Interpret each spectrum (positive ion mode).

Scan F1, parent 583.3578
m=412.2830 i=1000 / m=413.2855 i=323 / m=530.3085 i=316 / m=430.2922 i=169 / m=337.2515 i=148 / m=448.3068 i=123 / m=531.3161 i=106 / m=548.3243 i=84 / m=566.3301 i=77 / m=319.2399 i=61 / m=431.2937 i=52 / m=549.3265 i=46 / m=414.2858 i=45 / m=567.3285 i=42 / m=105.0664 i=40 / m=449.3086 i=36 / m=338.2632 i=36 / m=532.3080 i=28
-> Ion C30H51N2O9+, likely [M+NH4]+ of C30H47NO9; structure open. Likely class: Steroids and steroid derivatives. Estimated probability 0.99. It comes off at 15.7 min.
Possible structures for C30H47NO9 [M+NH4]+ (probability): CC(CCC(=O)NCC(=O)O)C1CCC2C3C(O)CC4CC(OC(=O)CCC(=O)O)CCC4(C)C3CC(O)C12C, p=43%; CC(CCC(=O)NCC(=O)O)C1CCC2C3C(O)CC4CC(O)CCC4(C)C3CC(OC(=O)CCC(=O)O)C12C (in silico), p=3%; not listed, p=54%
Assigned peaks: 337.2515 C19H33N2O3+; 448.3068 C26H42NO5+ (C4H9NO4 lost); 530.3085 C30H44NO7+ (2 H2O + NH3 lost); 548.3243 C30H46NO8+ (H2O + NH3 lost); 566.3301 C30H48NO9+ (NH3 lost); 567.3285 C29H47N2O9+ (CH4 lost)

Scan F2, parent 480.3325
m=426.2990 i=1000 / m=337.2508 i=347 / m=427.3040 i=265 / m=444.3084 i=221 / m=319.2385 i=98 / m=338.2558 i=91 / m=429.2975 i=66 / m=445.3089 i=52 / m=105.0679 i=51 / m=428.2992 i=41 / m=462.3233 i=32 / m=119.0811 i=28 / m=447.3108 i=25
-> Ion C27H46NO6+, likely [M+H]+ of C27H45NO6; structure open. Estimated probability 0.98. It comes off at 15.1 min.
Assigned peaks: 337.2508 C24H33O+ (C3H13NO5 lost); 426.2990 C27H40NO3+ (3 H2O lost); 428.2992 C23H42NO6+ (C4H4 lost); 444.3084 C27H42NO4+ (2 H2O lost)

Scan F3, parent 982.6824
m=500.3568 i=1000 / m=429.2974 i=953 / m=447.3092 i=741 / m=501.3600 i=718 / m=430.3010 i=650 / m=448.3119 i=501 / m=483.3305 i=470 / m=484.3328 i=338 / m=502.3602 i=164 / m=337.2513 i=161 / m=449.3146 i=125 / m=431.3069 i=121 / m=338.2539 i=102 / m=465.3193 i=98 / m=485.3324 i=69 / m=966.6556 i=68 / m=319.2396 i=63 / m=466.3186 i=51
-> Ion C54H96NO14+, likely [2M+NH4]+ of C27H46O7; structure open. This ion alone may not settle the call. Estimated probability 0.91. It comes off at 15.3 min.
Assigned peaks: 337.2513 C24H33O+; 338.2539 C16H36NO6+; 429.2974 C27H41O4+; 447.3092 C27H43O5+; 466.3186 C26H44NO6+; 483.3305 C27H47O7+; 501.3600 C31H49O5+; 966.6556 C53H92NO14+ (CH4 lost)

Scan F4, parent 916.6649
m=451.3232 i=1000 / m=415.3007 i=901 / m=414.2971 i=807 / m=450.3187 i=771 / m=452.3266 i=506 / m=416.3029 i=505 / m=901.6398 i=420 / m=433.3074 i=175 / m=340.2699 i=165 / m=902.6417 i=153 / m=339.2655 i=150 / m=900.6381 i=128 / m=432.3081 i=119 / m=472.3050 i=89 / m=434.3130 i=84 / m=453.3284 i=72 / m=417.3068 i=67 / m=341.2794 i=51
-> Ion formula C52H90N3O10+; adduct and structure open. This ion alone may not settle the call. Estimated probability 0.96. It comes off at 17.4 min.
Assigned peaks: 339.2655 C19H35N2O3+; 341.2794 C19H37N2O3+; 414.2971 C21H40N3O5+; 415.3007 C30H39O+; 416.3029 C22H42NO6+; 451.3232 C30H43O3+; 452.3266 C28H42N3O2+; 900.6381 C51H86N3O10+ (CH4 lost)

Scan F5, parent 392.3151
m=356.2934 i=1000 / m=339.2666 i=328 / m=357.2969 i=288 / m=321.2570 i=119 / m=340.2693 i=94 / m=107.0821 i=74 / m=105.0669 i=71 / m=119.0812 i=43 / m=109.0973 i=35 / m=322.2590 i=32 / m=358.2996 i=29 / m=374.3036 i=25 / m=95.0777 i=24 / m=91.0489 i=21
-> Ion C24H42NO3+, likely [M+H]+ of C24H41NO3; structure open. Likely class: Steroids and steroid derivatives. Estimated probability 0.98. It comes off at 17.6 min.
Possible structures for C24H41NO3 [M+H]+ (probability): CC(CCC(N)=O)C1CCC2C3CCC4CC(O)CCC4(C)C3CC(O)C12C, p=15%; CC(CCC(N)=O)C1CCC2C3C(O)CC4CC(O)CCC4(C)C3CCC12C, p=11%; CC(CCC(N)=O)C1CCC2C3CC(O)C4CC(O)CCC4(C)C3CCC12C (in silico), p=4%; not listed, p=70%
Assigned peaks: 321.2570 C24H33+ (H9NO3 lost); 339.2666 C24H35O+ (2 H2O + NH3 lost); 356.2934 C24H38NO+ (2 H2O lost)

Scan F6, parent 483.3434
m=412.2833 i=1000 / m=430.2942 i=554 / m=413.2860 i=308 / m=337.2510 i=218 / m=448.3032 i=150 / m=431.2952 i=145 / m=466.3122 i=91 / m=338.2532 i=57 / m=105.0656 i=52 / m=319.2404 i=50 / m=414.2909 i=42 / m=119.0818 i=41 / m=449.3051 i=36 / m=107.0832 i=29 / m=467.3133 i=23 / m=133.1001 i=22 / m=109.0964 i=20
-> Ion formula C26H47N2O6+; adduct and structure open. Estimated probability 1.00. It comes off at 14.4 min.
Assigned peaks: 105.0656 C3H9N2O2+; 119.0818 C4H11N2O2+; 412.2833 C26H38NO3+ (H9NO3 lost); 430.2942 C26H40NO4+ (2 H2O + NH3 lost); 448.3032 C26H42NO5+ (H2O + NH3 lost)

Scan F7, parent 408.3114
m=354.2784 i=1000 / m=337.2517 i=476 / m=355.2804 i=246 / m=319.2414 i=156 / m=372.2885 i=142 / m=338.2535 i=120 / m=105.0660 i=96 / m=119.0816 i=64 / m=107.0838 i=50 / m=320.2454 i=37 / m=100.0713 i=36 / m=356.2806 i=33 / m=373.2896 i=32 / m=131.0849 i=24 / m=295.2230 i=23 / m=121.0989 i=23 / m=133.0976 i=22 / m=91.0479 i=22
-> Ion C24H42NO4+, likely [M+H]+ of C24H41NO4; structure open. Likely class: Steroids and steroid derivatives. Estimated probability 0.99. It comes off at 14.4 min.
Possible structures for C24H41NO4 [M+H]+ (probability): CC(CCC(N)=O)C1CCC2C3C(O)CC4CC(O)CCC4(C)C3CC(O)C12C, p=17%; CC(CCC(N)=O)C1CCC2C3C(O)C(O)C4CC(O)CCC4(C)C3CCC12C (in silico), p=3%; not listed, p=80%
Assigned peaks: 319.2414 C24H31+ (H11NO4 lost); 337.2517 C24H33O+ (H9NO3 lost); 354.2784 C24H36NO+ (3 H2O lost); 372.2885 C24H38NO2+ (2 H2O lost)

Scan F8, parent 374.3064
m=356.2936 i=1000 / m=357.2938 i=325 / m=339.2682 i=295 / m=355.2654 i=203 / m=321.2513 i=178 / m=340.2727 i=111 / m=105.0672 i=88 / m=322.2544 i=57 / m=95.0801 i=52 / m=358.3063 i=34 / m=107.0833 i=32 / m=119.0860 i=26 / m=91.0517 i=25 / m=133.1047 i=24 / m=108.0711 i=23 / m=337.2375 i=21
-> Ion formula C24H40NO2+; adduct and structure open. Likely class: Steroids and steroid derivatives. Estimated probability 0.99. It comes off at 17.6 min.
Possible structures (probability): CC(CCC(N)=O)C1CCC2C3CC=C4CC(O)CCC4(C)C3CCC12C as [M+H]+, p=30%; CC(CCC(N)=O)C1CCC2C3CCC4CC(O)CCC4(C)C3CC(O)C12C as [M+H-H2O]+, p=12%; not listed, p=58%
Assigned peaks: 339.2682 C24H35O+ (H2O + NH3 lost); 356.2936 C24H38NO+ (H2O lost)

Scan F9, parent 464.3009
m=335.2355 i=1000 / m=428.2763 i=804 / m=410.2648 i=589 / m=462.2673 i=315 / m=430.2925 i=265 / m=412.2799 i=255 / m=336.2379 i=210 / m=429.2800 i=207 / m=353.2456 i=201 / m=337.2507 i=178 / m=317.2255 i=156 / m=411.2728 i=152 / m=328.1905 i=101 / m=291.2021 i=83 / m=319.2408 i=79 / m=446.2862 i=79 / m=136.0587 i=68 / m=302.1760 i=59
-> Ion formula C26H42NO6+; adduct and structure open. Likely class: Steroids and steroid derivatives. Estimated probability 1.00. It comes off at 14.2 min.
Assigned peaks: 302.1760 C18H24NO3+ (C8H18O3 lost); 317.2255 C24H29+ (C2H13NO6 lost); 319.2408 C24H31+ (C2H11NO6 lost); 335.2355 C24H31O+ (C2H11NO5 lost); 337.2507 C24H33O+ (C2H9NO5 lost); 353.2456 C24H33O2+ (C2H9NO4 lost); 411.2728 C23H39O6+ (C3H3N lost)

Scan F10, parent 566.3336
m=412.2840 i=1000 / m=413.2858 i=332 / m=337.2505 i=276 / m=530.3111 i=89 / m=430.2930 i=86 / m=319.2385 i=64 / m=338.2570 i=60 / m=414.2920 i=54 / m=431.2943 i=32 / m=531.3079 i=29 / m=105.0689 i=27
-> Ion C30H48NO9+, likely [M+H]+ of C30H47NO9; structure open. Likely class: Steroids and steroid derivatives. Estimated probability 0.94. It comes off at 15.7 min.
Possible structures for C30H47NO9 [M+H]+ (probability): CC(CCC(=O)NCC(=O)O)C1CCC2C3C(O)CC4CC(OC(=O)CCC(=O)O)CCC4(C)C3CC(O)C12C, p=47%; not listed, p=53%
Assigned peaks: 337.2505 C24H33O+; 412.2840 C26H38NO3+ (C4H10O6 lost); 530.3111 C30H44NO7+ (2 H2O lost)

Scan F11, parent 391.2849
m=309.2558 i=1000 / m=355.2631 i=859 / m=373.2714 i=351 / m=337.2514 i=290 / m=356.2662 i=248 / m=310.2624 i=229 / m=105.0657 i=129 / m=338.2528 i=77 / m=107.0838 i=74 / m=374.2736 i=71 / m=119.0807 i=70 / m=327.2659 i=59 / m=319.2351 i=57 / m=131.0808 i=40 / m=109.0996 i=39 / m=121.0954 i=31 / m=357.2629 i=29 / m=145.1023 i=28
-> Ion formula C24H39O4+; adduct and structure open. This ion alone may not settle the call. Estimated probability 0.97. It comes off at 18.7 min.
Assigned peaks: 309.2558 C23H33+ (CH6O4 lost); 337.2514 C24H33O+ (3 H2O lost); 355.2631 C24H35O2+ (2 H2O lost); 373.2714 C24H37O3+ (H2O lost)

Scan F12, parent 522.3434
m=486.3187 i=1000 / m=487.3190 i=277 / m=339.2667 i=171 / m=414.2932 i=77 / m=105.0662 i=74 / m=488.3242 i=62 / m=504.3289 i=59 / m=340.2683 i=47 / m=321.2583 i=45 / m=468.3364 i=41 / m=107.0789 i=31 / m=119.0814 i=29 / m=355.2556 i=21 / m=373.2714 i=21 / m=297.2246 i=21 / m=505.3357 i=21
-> Ion C29H48NO7+, likely [M+H]+ of C29H47NO7; structure open. Likely class: Steroids and steroid derivatives. Estimated probability 0.90. It comes off at 18.5 min.
Assigned peaks: 339.2667 C24H35O+ (C5H13NO6 lost); 468.3364 C26H46NO6+ (C3H2O lost); 486.3187 C29H44NO5+ (2 H2O lost); 504.3289 C29H46NO6+ (H2O lost)

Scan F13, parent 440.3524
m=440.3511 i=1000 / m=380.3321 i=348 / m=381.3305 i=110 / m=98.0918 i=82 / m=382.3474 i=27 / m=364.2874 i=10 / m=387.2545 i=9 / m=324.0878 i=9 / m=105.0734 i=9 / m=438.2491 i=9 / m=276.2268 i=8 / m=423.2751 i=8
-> Ion C29H46NO2+, likely [M+H]+ of C29H45NO2; structure open. Estimated probability 0.96. It comes off at 16.7 min.
Possible structures for C29H45NO2 [M+H]+ (probability): CC(=O)OC1CCC2(C)C(=CCC3C2CCC2(C)C3CC3C2C(C)C2CCC(C)CN23)C1, p=10%; CC(=O)OC1CC2C3CC=C4CC=CCC4(C)C3CCC2(C)C1C(C)C1CCC(C)CN1 (in silico), p=3%; not listed, p=87%
Assigned peaks: 380.3321 C27H42N+ (C2H4O2 lost); 382.3474 C27H44N+ (C2H2O2 lost); 440.3511 C29H46NO2+ (precursor)

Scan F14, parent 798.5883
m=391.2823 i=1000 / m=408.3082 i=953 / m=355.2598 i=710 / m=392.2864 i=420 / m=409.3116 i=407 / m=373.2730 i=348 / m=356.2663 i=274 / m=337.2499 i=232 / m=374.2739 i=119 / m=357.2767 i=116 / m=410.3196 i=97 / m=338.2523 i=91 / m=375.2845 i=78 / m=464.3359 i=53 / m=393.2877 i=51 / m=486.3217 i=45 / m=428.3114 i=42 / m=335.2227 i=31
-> Ion formula C48H80NO8+; adduct and structure open. This ion alone may not settle the call. Estimated probability 0.91. It comes off at 18.3 min.
Assigned peaks: 357.2767 C24H37O2+; 373.2730 C24H37O3+; 391.2823 C24H39O4+; 464.3359 C27H46NO5+; 486.3217 C29H44NO5+

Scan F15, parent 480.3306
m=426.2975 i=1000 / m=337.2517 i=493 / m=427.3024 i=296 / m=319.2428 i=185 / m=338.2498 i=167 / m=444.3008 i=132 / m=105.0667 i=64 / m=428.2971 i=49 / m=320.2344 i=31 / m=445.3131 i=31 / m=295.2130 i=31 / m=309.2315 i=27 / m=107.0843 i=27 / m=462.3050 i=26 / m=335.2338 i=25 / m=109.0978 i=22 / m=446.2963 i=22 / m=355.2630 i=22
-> Ion formula C27H46NO6+; adduct and structure open. Likely class: Steroids and steroid derivatives. Estimated probability 1.00. It comes off at 15.8 min.
Assigned peaks: 319.2428 C24H31+ (C3H15NO6 lost); 337.2517 C24H33O+ (C3H13NO5 lost)

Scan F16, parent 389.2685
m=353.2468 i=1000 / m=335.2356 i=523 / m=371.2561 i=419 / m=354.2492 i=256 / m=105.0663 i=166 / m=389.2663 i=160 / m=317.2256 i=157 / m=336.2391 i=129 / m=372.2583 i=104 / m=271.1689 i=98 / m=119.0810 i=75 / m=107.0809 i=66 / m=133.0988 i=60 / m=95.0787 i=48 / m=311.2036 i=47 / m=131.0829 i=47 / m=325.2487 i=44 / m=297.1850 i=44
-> Ion formula C24H37O4+; adduct and structure open. Likely class: Steroids and steroid derivatives. Possibly formed in the source. Estimated probability 1.00. It comes off at 15.0 min.
Assigned peaks: 271.1689 C18H23O2+ (C6H14O2 lost); 317.2256 C24H29+ (H8O4 lost); 335.2356 C24H31O+ (3 H2O lost); 353.2468 C24H33O2+ (2 H2O lost); 371.2561 C24H35O3+ (H2O lost); 389.2663 C24H37O4+ (precursor)

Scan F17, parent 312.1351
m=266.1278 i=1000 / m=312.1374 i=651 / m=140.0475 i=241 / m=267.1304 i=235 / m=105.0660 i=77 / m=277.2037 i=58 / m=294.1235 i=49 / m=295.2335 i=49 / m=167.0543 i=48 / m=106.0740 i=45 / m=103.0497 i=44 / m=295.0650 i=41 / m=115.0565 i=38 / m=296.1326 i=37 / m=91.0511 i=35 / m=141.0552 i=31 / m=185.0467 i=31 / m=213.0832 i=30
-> Ion C17H18N3O3+, likely [M+H]+ of C17H17N3O3; structure open. Estimated probability 0.98. It comes off at 14.0 min.
Assigned peaks: 103.0497 C3H7N2O2+; 105.0660 C3H9N2O2+; 266.1278 C16H16N3O+ (CH2O2 lost); 294.1235 C17H16N3O2+ (H2O lost); 312.1374 C17H18N3O3+ (precursor)

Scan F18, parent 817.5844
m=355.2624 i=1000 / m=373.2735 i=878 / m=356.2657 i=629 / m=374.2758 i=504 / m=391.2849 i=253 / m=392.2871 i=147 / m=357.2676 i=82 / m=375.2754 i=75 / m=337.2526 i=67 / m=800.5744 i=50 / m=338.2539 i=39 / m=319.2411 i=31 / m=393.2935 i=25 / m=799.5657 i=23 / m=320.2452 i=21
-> Ion formula C48H81O10+; adduct and structure open. Estimated probability 1.00. It comes off at 13.6 min.
Possible structures for C24H40O5 [2M+H]+ (probability): cholic acid, CC(CCC(=O)O)C1CCC2C3C(O)CC4CC(O)CCC4(C)C3CC(O)C12C, p=30%; not listed, p=70%
Assigned peaks: 337.2526 C24H33O+; 355.2624 C24H35O2+; 373.2735 C24H37O3+; 391.2849 C24H39O4+

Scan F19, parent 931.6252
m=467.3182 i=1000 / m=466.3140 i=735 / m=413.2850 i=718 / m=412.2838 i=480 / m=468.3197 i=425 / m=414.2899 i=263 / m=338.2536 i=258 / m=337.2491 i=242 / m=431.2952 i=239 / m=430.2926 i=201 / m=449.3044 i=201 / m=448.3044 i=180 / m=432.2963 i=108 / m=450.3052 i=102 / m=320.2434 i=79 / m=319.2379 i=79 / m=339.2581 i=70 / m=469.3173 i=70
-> Ion formula C52H87N2O12+; adduct and structure open. Likely class: Steroids and steroid derivatives. Estimated probability 1.00. It comes off at 14.3 min.
Assigned peaks: 319.2379 C19H31N2O2+; 320.2434 C16H34NO5+; 337.2491 C19H33N2O3+; 338.2536 C16H36NO6+; 412.2838 C26H38NO3+; 431.2952 C30H39O2+; 448.3044 C26H42NO5+; 450.3052 C22H44NO8+; 467.3182 C30H43O4+; 469.3173 C26H45O7+

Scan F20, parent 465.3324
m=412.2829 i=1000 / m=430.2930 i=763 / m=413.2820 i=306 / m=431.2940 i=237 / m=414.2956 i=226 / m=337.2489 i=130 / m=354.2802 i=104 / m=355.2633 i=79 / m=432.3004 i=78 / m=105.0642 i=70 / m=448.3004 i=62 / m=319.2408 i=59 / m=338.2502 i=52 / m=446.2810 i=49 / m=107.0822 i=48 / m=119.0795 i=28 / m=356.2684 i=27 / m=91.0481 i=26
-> Ion C26H45N2O5+, likely [M+NH4]+ of C26H41NO5; structure open. Likely class: Steroids and steroid derivatives. Estimated probability 0.96. It comes off at 17.2 min.
Assigned peaks: 107.0822 C3H11N2O2+; 337.2489 C19H33N2O3+ (C7H12O2 lost); 354.2802 C24H36NO+ (C2H9NO4 lost); 355.2633 C24H35O2+ (C2H10N2O3 lost); 412.2829 C26H38NO3+ (2 H2O + NH3 lost); 413.2820 C25H37N2O3+ (CH8O2 lost); 430.2930 C26H40NO4+ (H2O + NH3 lost)

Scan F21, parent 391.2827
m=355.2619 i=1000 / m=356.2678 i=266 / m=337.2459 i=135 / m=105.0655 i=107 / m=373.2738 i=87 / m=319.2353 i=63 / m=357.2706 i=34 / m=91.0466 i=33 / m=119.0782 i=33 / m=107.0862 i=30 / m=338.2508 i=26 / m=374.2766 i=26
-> Level 2: 3a,7k-chenodeoxy-cholic-acid | C24H38O4 | [M+H]+ | CC(CCC(=O)O)C1CCC2C3C(=O)CC4CC(O)CCC4(C)C3CCC12C. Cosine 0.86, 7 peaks. May be an in-source fragment of F18. It comes off at 13.6 min.
Assigned peaks: 355.2619 C24H35O2+ (2 H2O lost); 373.2738 C24H37O3+ (H2O lost)

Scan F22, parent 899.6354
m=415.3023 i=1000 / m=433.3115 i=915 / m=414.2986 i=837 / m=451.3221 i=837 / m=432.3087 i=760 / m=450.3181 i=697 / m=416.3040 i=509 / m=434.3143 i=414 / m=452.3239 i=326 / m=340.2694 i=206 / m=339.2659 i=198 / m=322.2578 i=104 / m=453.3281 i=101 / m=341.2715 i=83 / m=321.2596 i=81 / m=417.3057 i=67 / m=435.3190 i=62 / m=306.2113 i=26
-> Ion formula C52H87N2O10+; adduct and structure open. Likely class: Steroids and steroid derivatives. Estimated probability 1.00. It comes off at 16.8 min.
Assigned peaks: 321.2596 C24H33+; 322.2578 C16H36NO5+; 339.2659 C19H35N2O3+; 415.3023 C30H39O+; 433.3115 C30H41O2+; 450.3181 C33H40N+; 451.3221 C30H43O3+

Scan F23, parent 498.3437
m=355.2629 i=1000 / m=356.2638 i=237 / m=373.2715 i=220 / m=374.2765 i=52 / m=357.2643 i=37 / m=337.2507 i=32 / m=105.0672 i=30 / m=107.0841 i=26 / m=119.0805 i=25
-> Ion C27H48NO7+, likely [M+NH4]+ of C27H44O7; structure open. Estimated probability 0.94. It comes off at 18.0 min.
Possible structures for C27H44O7 [M+NH4]+ (probability): CCOC(=O)OC1CCC2(C)C(C1)CC(O)C1C2CC(O)C2(C)C(C(C)CCC(=O)O)CCC12, p=22%; not listed, p=78%
Assigned peaks: 355.2629 C24H35O2+ (C3H13NO5 lost); 373.2715 C24H37O3+ (C3H11NO4 lost)

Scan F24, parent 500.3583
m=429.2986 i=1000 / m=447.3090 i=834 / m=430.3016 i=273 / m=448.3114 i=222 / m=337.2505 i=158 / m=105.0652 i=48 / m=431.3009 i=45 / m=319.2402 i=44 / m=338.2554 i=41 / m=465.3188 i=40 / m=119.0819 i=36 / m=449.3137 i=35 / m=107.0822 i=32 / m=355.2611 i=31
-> Ion C27H50NO7+, likely [M+NH4]+ of C27H46O7; structure open. Likely class: Steroids and steroid derivatives. Estimated probability 0.95. It comes off at 15.4 min.
Possible structures for C27H46O7 [M+NH4]+ (probability): CC(CCC(=O)OCC(O)CO)C1CCC2C3C(O)CC4CC(O)CCC4(C)C3CC(O)C12C (in silico), p=9%; CC(CCC(=O)OC(CO)CO)C1CCC2C3C(O)CC4CC(O)CCC4(C)C3CC(O)C12C (in silico), p=3%; not listed, p=88%
Assigned peaks: 337.2505 C24H33O+ (C3H17NO6 lost); 429.2986 C27H41O4+ (H9NO3 lost); 447.3090 C27H43O5+ (2 H2O + NH3 lost)

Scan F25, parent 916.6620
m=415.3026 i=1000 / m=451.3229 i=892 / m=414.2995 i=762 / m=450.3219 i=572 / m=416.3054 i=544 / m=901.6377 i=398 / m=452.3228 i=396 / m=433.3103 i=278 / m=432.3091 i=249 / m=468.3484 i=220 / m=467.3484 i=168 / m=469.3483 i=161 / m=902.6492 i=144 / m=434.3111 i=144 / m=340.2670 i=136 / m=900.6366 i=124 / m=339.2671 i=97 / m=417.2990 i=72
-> Ion formula C52H90N3O10+; adduct and structure open. This ion alone may not settle the call. Estimated probability 0.98. It comes off at 16.8 min.
Assigned peaks: 415.3026 C30H39O+; 416.3054 C28H38N3+; 433.3103 C30H41O2+; 434.3111 C22H44NO7+; 450.3219 C26H44NO5+; 451.3229 C30H43O3+; 452.3228 C22H46NO8+; 467.3484 C26H47N2O5+; 468.3484 C30H46NO3+; 900.6366 C51H86N3O10+ (CH4 lost); 902.6492 C51H88N3O10+ (CH2 lost)

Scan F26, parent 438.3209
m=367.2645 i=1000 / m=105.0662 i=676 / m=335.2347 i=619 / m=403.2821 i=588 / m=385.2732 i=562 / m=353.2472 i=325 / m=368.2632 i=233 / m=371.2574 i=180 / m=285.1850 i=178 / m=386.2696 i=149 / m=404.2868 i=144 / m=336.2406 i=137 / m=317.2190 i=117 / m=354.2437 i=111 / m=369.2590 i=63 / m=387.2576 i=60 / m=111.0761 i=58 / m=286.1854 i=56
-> Ion C25H44NO5+, likely [M+NH4]+ of C25H40O5; structure open. Estimated probability 0.97. It comes off at 18.6 min.
Possible structures for C25H40O5 [M+NH4]+ (probability): COC(=O)CCC(C)C1CCC2C3C(=O)CC4CC(O)CCC4(C)C3CC(O)C12C, p=43%; not listed, p=57%
Assigned peaks: 335.2347 C24H31O+ (CH13NO4 lost); 353.2472 C24H33O2+ (CH11NO3 lost); 354.2437 C23H32NO2+ (C2H12O3 lost); 367.2645 C25H35O2+ (H9NO3 lost); 371.2574 C24H35O3+ (CH9NO2 lost); 385.2732 C25H37O3+ (2 H2O + NH3 lost); 386.2696 C24H36NO3+ (CH8O2 lost); 403.2821 C25H39O4+ (H2O + NH3 lost)

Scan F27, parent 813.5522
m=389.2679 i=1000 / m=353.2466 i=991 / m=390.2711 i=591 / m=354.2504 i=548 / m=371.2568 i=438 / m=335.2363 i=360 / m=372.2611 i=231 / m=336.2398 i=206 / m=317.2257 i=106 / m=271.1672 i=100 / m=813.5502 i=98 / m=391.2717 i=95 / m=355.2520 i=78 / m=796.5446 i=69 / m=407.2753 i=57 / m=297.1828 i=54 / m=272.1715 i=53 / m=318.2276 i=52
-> Ion formula C48H77O10+; adduct and structure open. Likely class: Steroids and steroid derivatives. Estimated probability 1.00. It comes off at 15.0 min.
Assigned peaks: 317.2257 C24H29+; 335.2363 C24H31O+; 353.2466 C24H33O2+; 371.2568 C24H35O3+; 389.2679 C24H37O4+; 407.2753 C31H35+; 813.5502 C48H77O10+ (precursor)

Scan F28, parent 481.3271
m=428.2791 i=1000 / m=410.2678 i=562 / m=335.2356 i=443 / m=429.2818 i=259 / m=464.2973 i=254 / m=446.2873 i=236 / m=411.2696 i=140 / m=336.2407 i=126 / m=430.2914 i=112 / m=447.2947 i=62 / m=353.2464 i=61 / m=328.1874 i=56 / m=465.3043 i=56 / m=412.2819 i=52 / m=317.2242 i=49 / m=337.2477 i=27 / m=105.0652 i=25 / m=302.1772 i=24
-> Ion C26H45N2O6+, likely [M+NH4]+ of C26H41NO6; structure open. Likely class: Steroids and steroid derivatives. Estimated probability 0.98. It comes off at 14.2 min.
Possible structures for C26H41NO6 [M+NH4]+ (probability): 7-oxo-glycodeoxycholate, CC(CCC(=O)NCC(=O)O)C1CCC2C3C(=O)CC4CC(O)CCC4(C)C3CC(O)C12C, p=13%; not listed, p=87%
Assigned peaks: 317.2242 C19H29N2O2+ (C7H16O4 lost); 410.2678 C26H36NO3+ (H9NO3 lost); 428.2791 C26H38NO4+ (2 H2O + NH3 lost); 446.2873 C26H40NO5+ (H2O + NH3 lost)

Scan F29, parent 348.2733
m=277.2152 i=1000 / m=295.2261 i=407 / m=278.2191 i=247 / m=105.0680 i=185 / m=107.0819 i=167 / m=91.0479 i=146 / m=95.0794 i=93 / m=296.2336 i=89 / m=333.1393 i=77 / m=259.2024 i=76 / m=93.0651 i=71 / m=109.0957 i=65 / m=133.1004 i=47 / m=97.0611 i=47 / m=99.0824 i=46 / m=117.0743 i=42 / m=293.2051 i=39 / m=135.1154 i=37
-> Ion C18H38NO5+, likely [M+NH4]+ of C18H34O5; structure open. Estimated probability 0.92. It comes off at 14.1 min.
Assigned peaks: 133.1004 C10H13+; 277.2152 C18H29O2+ (H9NO3 lost); 295.2261 C18H31O3+ (2 H2O + NH3 lost)

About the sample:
Organism or sample type: Niallia circulans
Acquired on: micrOTOF-Q II
Preparation in this study: Cultivation in A1 liquid medium, ethyl acetate extraction, LC-MS on micrOTOF-Q II.
Sample: material: culture extract; extract: ethyl acetate; medium: A1 liquid medium
Data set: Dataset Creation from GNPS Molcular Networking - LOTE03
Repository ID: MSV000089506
